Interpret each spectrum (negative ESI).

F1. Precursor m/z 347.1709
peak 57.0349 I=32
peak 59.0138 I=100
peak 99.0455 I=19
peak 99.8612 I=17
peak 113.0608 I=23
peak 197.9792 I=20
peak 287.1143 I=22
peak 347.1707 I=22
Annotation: Ion formula C16H27O8-; adduct and structure open. Estimated probability 0.99. It comes off at 17.3 min. Collision energy 30.
Assigned peaks: 347.1707 precursor; 287.1143 C13H19O7- (C3H8O lost); 113.0608 C6H9O2-; 99.0455 C5H7O2-; 59.0138 C2H3O2-; 57.0349 C3H5O-

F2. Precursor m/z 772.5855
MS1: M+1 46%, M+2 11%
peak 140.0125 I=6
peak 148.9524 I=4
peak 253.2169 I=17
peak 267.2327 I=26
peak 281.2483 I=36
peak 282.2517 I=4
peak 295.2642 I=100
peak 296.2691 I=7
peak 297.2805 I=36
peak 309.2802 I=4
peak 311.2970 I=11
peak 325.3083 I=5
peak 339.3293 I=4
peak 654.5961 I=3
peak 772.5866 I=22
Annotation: Level 3: PE 19:0_19:1 | C43H84NO8P | [M-H]-. It comes off at 17.3 min. Collision energy 30.
Assigned peaks: 772.5866 precursor; 309.2802 C20H37O2-; 297.2805 C19H37O2-; 295.2642 C19H35O2-; 281.2483 C18H33O2-; 267.2327 C17H31O2-; 253.2169 C16H29O2-; 140.0125 C2H7NO4P-

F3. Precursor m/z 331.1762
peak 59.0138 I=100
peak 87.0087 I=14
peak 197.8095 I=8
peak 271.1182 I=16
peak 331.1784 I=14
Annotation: Ion formula C16H27O7-; adduct and structure open. Estimated probability 0.98. It comes off at 17.3 min. Collision energy 30.
Assigned peaks: 331.1784 precursor; 271.1182 C13H19O6- (C3H8O lost); 87.0087 C3H3O3-; 59.0138 C2H3O2-

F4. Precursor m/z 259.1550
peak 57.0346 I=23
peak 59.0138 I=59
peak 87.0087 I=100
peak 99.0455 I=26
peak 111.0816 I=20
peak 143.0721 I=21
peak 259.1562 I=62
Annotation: Ion formula C13H23O5-; adduct and structure open. Estimated probability 1.00. It comes off at 17.3 min. Collision energy 30.
Assigned peaks: 259.1562 precursor; 143.0721 C7H11O3-; 111.0816 C7H11O-; 99.0455 C5H7O2-; 87.0087 C3H3O3-; 59.0138 C2H3O2-; 57.0346 C3H5O-

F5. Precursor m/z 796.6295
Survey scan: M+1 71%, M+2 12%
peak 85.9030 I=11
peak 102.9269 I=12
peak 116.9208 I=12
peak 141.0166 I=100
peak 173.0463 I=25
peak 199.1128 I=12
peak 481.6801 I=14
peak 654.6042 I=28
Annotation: Not annotated. It comes off at 17.3 min. Collision energy 30.

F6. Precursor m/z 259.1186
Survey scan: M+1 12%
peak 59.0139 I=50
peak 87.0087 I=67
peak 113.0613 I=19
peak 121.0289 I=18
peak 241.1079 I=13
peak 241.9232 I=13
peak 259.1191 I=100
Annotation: Ion formula C12H19O6-; adduct and structure open. Estimated probability 0.99. It comes off at 17.3 min. Collision energy 30.
Assigned peaks: 259.1191 precursor; 241.1079 C12H17O5- (H2O lost); 121.0289 C7H5O2-; 113.0613 C6H9O2-; 87.0087 C3H3O3-; 59.0139 C2H3O2-

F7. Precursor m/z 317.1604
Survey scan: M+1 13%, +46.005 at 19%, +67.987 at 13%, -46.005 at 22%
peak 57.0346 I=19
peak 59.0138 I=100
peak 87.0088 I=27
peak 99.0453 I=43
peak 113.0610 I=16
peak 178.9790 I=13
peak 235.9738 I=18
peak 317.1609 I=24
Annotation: Ion formula C15H25O7-; adduct and structure open. Estimated probability 0.92. It comes off at 17.3 min. Collision energy 30.
Assigned peaks: 317.1609 precursor; 113.0610 C6H9O2-; 99.0453 C5H7O2-; 87.0088 C3H3O3-; 59.0138 C2H3O2-; 57.0346 C3H5O-

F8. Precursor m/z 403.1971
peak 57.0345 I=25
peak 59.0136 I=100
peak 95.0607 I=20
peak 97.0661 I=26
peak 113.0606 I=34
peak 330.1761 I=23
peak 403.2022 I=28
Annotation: Ion formula C19H31O9-; adduct and structure open. Estimated probability 0.99. It comes off at 17.3 min. Collision energy 30.
Assigned peaks: 113.0606 C6H9O2-; 97.0661 C6H9O-; 59.0136 C2H3O2-; 57.0345 C3H5O-

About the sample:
Sample origin: Caenorhabditis elegans
MS platform: Thermo Orbitrap ID-X Tribrid
Study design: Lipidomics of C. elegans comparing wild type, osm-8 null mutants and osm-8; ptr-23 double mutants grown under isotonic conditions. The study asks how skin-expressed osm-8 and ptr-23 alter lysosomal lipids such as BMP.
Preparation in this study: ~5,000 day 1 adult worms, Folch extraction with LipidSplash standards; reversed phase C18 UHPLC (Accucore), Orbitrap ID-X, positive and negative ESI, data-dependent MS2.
Method: negative mode lipidomics, C18
Genotype: osm-8(dr170) mutant
Material: whole worms (day 1 adults)
Time: day 1 adult
Medium: NGM plates with OP50, 51 mM NaCl
Title: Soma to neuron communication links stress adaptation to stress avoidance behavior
